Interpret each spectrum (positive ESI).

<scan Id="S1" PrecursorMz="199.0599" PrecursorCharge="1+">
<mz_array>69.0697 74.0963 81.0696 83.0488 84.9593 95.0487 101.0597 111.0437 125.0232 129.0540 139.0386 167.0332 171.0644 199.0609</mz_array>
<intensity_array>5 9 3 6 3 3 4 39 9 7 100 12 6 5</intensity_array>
<ion>"C5H9+" "" "" "C5H7O+" "" "" "C5H9O2+ (loss of C4H2O3)" "C6H7O2+ (loss of C3H4O3)" "C6H5O3+ (loss of C3H6O2)" "C6H9O3+ (loss of C3H2O2)" "C7H7O3+ (loss of C2H4O2)" "C8H7O4+ (loss of CH4O)" "C8H11O4+ (loss of CO)" "C9H11O5+ (precursor)"</ion>
</scan>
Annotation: Ion C9H11O5+, likely [M+H]+ of C9H10O5; structure open. tR 5.6 min.

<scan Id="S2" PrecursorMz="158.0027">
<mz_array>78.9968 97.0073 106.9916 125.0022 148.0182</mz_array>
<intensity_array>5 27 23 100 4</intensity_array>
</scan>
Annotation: No annotation. tR 4.8 min.

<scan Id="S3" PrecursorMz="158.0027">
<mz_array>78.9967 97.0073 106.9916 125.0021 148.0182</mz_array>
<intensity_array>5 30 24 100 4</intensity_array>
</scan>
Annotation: Unknown. tR 4.9 min.

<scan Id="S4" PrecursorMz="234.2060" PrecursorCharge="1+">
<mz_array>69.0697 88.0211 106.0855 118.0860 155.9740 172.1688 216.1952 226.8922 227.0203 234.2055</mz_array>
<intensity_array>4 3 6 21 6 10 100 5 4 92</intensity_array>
<ion>"" "" "C4H12NO2+" "C5H12NO2+" "" "C10H22NO+ (loss of C2H6O2)" "C12H26NO2+ (loss of H2O)" "" "" "C12H28NO3+ (precursor)"</ion>
</scan>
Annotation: Ion C12H28NO3+, likely [M+H]+ of C12H27NO3; structure open. Class: Organonitrogen compounds. tR 5.1 min.
Structure candidates for C12H27NO3 [M+H]+, most likely first: 1-[bis(2-hydroxyethyl)amino]octan-2-ol, CCCCCCC(O)CN(CCO)CCO (0.07) | CCCCCC(O)CCN(CCO)CCO (in silico) (0.03) | something else (0.90)

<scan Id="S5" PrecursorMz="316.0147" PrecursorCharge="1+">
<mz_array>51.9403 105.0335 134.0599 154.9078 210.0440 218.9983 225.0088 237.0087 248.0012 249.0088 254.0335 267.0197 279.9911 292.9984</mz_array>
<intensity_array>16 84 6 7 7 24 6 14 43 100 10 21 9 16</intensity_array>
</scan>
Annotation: No confident match or formula. tR 4.3 min.

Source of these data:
Run details: run type: pooled QC; method: laboratory 16
Study: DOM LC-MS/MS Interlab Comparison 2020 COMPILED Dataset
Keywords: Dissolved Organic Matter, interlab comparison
